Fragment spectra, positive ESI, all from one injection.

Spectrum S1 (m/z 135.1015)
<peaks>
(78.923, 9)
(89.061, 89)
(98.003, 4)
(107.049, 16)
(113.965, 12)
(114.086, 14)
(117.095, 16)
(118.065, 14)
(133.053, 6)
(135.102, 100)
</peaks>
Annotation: Ion C6H15O3+, likely [M+H]+ of C6H14O3; structure open. Estimated probability 0.98. Elutes at 1.0 min.
Fragment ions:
- m/z 135.102 precursor
- m/z 89.061 C4H9O2+ (loss of C2H6O)
Ranked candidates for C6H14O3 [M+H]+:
- 2-(2-Ethoxyethoxy)ethanol, CCOCCOCCO 0.39
- other 0.61

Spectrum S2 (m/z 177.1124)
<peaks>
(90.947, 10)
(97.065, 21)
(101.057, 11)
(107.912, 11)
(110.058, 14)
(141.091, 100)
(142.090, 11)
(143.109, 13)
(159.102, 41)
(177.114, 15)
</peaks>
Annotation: Ion C8H17O4+, likely [M+H]+ of C8H16O4; structure open. Estimated probability 0.91. Elutes at 1.1 min.
Fragment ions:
- m/z 177.114 precursor
- m/z 159.102 C8H15O3+ (loss of H2O)
- m/z 141.091 C8H13O2+ (loss of 2 H2O)
- m/z 97.065 C6H9O+ (loss of C2H8O3)

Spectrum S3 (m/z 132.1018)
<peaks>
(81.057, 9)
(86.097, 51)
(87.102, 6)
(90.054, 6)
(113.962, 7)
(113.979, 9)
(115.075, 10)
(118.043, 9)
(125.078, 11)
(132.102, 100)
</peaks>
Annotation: Ion C6H14NO2+, likely [M+H]+ of C6H13NO2; structure open. Estimated probability 0.96. Elutes at 1.4 min.
Fragment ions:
- m/z 132.102 precursor
- m/z 115.075 C6H11O2+ (loss of NH3)
- m/z 90.054 C3H8NO2+ (loss of C3H6)
- m/z 86.097 C5H12N+ (loss of CH2O2)
Ranked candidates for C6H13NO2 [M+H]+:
- Leucine, CC(C)CC(N)C(=O)O 0.15
- Isoleucine, CCC(C)C(N)C(=O)O 0.04
- 2-(propylamino)propanoic acid, CCCNC(C)C(=O)O 0.03
- other 0.78

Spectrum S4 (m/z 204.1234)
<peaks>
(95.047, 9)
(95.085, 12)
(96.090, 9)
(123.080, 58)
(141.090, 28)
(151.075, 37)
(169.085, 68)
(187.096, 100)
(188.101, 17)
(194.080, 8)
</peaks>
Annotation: Ion C9H18NO4+, likely [M+NH4]+ of C9H14O4; structure open. Estimated probability 0.94. Elutes at 2.2 min.
Fragment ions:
- m/z 187.096 C9H15O4+ (loss of NH3)
- m/z 169.085 C9H13O3+ (loss of H2O + NH3)
- m/z 151.075 C9H11O2+ (loss of 2 H2O + NH3)
- m/z 141.090 C8H13O2+ (loss of CH5NO2)
- m/z 123.080 C8H11O+ (loss of CH7NO3)
- m/z 95.085 C7H11+ (loss of C2H7NO4)

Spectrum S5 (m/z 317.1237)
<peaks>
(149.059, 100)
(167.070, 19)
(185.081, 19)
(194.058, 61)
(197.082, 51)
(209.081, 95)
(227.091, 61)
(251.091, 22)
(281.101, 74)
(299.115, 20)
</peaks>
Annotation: The ion is C14H21O8+. Possibly formed in the source. Estimated probability 0.98. Elutes at 2.3 min.
Fragment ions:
- m/z 281.101 C14H17O6+ (loss of 2 H2O)
- m/z 251.091 C13H15O5+ (loss of CH6O3)
- m/z 227.091 C11H15O5+ (loss of C3H6O3)
- m/z 209.081 C11H13O4+ (loss of C3H8O4)
- m/z 194.058 C10H10O4+•
- m/z 185.081 C9H13O4+ (loss of C5H8O4)
- m/z 167.070 C9H11O3+ (loss of C5H10O5)
- m/z 149.059 C9H9O2+ (loss of C5H12O6)

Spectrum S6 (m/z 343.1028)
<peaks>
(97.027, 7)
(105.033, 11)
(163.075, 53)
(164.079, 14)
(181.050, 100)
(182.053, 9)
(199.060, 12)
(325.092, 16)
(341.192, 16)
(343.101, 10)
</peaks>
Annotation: The ion is C15H19O9+. Estimated probability 0.99. Elutes at 2.8 min.
Fragment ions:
- m/z 343.101 precursor
- m/z 325.092 C15H17O8+ (loss of H2O)
- m/z 199.060 C9H11O5+ (loss of C6H8O4)
- m/z 181.050 C9H9O4+ (loss of C6H10O5)
- m/z 163.075 C10H11O2+ (loss of C5H8O7)
- m/z 105.033 C7H5O+

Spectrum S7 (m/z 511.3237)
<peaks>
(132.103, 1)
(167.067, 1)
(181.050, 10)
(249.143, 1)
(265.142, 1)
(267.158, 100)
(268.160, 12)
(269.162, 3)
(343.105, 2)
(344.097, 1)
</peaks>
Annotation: The ion is C26H48NaO8+. Estimated probability 0.98. Elutes at 3.0 min.
Fragment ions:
- m/z 181.050 C9H9O4+

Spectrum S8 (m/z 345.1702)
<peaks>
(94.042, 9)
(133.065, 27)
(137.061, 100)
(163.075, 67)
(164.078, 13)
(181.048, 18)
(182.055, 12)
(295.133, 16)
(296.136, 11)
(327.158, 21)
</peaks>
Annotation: The ion is C20H25O5+. Likely class: Dibenzylbutane lignans. Estimated probability 1.00. Elutes at 3.0 min.
Fragment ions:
- m/z 327.158 C20H23O4+ (loss of H2O)
- m/z 295.133 C19H19O3+ (loss of CH6O2)
- m/z 163.075 C10H11O2+ (loss of C10H14O3)
- m/z 137.061 C8H9O2+
- m/z 133.065 C9H9O+

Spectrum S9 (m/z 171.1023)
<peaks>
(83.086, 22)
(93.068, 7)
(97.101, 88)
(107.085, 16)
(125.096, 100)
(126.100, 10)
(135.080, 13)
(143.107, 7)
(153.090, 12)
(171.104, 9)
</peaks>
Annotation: The ion is C9H15O3+. Possibly formed in the source. Estimated probability 1.00. Elutes at 3.1 min.
Fragment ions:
- m/z 153.090 C9H13O2+ (loss of H2O)
- m/z 143.107 C8H15O2+ (loss of CO)
- m/z 135.080 C9H11O+ (loss of 2 H2O)
- m/z 125.096 C8H13O+ (loss of CH2O2)
- m/z 107.085 C8H11+ (loss of CH2O2 + H2O)
- m/z 97.101 C7H13+ (loss of C2H2O3)
- m/z 83.086 C6H11+ (loss of C3H4O3)

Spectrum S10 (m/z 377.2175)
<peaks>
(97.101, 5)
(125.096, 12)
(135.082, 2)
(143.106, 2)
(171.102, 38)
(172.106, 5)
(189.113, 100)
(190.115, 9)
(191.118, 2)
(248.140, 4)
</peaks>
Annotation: The ion is C18H33O8+. Estimated probability 1.00. Elutes at 3.1 min.
Fragment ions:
- m/z 189.113 C9H17O4+ (loss of C9H16O4)
- m/z 171.102 C9H15O3+
- m/z 125.096 C8H13O+
- m/z 97.101 C7H13+

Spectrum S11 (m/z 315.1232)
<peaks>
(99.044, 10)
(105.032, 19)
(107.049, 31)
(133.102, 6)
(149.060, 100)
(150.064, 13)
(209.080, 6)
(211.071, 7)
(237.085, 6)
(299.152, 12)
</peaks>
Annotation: Ion C18H19O5+, likely [M+H]+ of C18H18O5; structure open. Estimated probability 0.93. Elutes at 3.2 min.
Fragment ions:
- m/z 209.080 C11H13O4+ (loss of C7H6O)
- m/z 149.060 C9H9O2+ (loss of C9H10O3)
- m/z 133.102 C10H13+ (loss of C8H6O5)
- m/z 107.049 C7H7O+
- m/z 99.044 C5H7O2+
Ranked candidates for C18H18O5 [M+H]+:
- Diethylene glycol dibenzoate, O=C(OCCOCCOC(=O)c1ccccc1)c1ccccc1 0.21
- COc1ccc2c(c1)OC1c3cc(OC)c(OC)cc3OCC21 0.06
- other 0.73

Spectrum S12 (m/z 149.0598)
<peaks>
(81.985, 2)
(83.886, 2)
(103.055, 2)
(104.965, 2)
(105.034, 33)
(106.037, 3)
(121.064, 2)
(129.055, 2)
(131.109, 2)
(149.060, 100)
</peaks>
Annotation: Ion C9H9O2+, likely [M+H]+ of C9H8O2; structure open. Estimated probability 0.91. Elutes at 3.3 min.
Fragment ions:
- m/z 149.060 precursor
- m/z 121.064 C8H9O+ (loss of CO)
- m/z 105.034 C7H5O+ (loss of C2H4O)
Ranked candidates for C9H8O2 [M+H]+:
- Cinnamic acid, O=C(O)C=Cc1ccccc1 0.44
- Vinyl benzoate, C=COC(=O)c1ccccc1 0.08
- other 0.48

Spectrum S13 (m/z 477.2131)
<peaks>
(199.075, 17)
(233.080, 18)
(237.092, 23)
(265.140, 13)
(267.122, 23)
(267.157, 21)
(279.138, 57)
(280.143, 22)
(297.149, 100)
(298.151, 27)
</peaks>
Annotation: Ion C25H33O9+, likely [M+H]+ of C25H32O9; structure open. Estimated probability 0.96. Elutes at 3.4 min.
Fragment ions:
- m/z 297.149 C19H21O3+ (loss of C6H12O6)
- m/z 279.138 C19H19O2+ (loss of C6H14O7)
- m/z 267.122 C14H19O5+
- m/z 237.092 C16H13O2+
- m/z 233.080 C13H13O4+
- m/z 199.075 C13H11O2+

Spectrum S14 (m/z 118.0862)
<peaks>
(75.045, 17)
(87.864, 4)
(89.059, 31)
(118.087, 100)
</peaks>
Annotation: The ion is C5H12NO2+. Estimated probability 0.92. Elutes at 3.6 min.
Fragment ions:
- m/z 118.087 precursor
- m/z 89.059 C4H9O2+ (loss of CH3N)
- m/z 75.045 C3H7O2+ (loss of C2H5N)

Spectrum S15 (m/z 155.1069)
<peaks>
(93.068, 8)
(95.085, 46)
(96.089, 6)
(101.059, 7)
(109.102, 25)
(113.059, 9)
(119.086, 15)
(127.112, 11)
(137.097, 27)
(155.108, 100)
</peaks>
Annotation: The ion is C9H15O2+. Estimated probability 1.00. Elutes at 3.6 min.
Fragment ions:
- m/z 155.108 precursor
- m/z 137.097 C9H13O+ (loss of H2O)
- m/z 127.112 C8H15O+ (loss of CO)
- m/z 119.086 C9H11+ (loss of 2 H2O)
- m/z 109.102 C8H13+ (loss of CH2O2)
- m/z 101.059 C5H9O2+ (loss of C4H6)
- m/z 95.085 C7H11+ (loss of C2H4O2)

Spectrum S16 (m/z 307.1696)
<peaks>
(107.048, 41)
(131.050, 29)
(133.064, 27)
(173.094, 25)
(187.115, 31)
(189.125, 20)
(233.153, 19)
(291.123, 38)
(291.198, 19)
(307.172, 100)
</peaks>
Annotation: Unknown. Elutes at 3.7 min.

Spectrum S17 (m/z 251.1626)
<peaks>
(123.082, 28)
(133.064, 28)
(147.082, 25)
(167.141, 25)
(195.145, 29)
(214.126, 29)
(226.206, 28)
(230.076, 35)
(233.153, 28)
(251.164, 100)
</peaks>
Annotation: Not annotated. Elutes at 4.0 min.

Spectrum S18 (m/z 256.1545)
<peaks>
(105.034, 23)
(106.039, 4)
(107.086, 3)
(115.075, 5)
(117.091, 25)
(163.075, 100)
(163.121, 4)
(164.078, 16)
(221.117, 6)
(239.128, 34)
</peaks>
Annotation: Ion C13H22NO4+, likely [M+NH4]+ of C13H18O4; structure open. Likely class: Benzene and substituted derivatives. Estimated probability 0.95. Elutes at 4.3 min.
Fragment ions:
- m/z 239.128 C13H19O4+ (loss of NH3)
- m/z 221.117 C13H17O3+ (loss of H2O + NH3)
- m/z 163.075 C10H11O2+ (loss of C3H11NO2)
- m/z 117.091 C6H13O2+ (loss of C7H9NO2)
- m/z 115.075 C6H11O2+ (loss of C7H11NO2)
- m/z 105.034 C7H5O+ (loss of C6H17NO3)

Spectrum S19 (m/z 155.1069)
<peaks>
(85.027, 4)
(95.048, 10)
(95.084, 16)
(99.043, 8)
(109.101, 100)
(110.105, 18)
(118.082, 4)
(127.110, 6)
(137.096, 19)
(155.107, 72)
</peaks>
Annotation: Ion C9H15O2+, likely [M+H]+ of C9H14O2; structure open. Estimated probability 0.96. Elutes at 4.3 min.
Fragment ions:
- m/z 155.107 precursor
- m/z 137.096 C9H13O+ (loss of H2O)
- m/z 109.101 C8H13+ (loss of CH2O2)
- m/z 99.043 C5H7O2+ (loss of C4H8)
- m/z 95.048 C6H7O+ (loss of C3H8O)
Ranked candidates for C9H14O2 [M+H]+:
- 2-nonen-4-olide, CCCCCC1C=CC(=O)O1 0.43
- 2-butan-2-yl-2,3-dihydropyran-6-one, CCC(C)C1CC=CC(=O)O1 0.05
- 2-butyl-3-methyl-2H-furan-5-one, CCCCC1OC(=O)C=C1C 0.03
- other 0.49

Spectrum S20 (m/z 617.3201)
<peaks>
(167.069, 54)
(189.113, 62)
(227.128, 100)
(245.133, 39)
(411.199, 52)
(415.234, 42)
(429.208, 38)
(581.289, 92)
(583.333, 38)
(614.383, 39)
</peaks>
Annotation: Not annotated. Elutes at 4.9 min.

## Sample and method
Organism: Homo sapiens
MS platform: maXis
Preparation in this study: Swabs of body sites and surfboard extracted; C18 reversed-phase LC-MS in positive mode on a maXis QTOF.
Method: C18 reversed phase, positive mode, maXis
Material: skin swab: Head
Project: Surferbiome Ireland
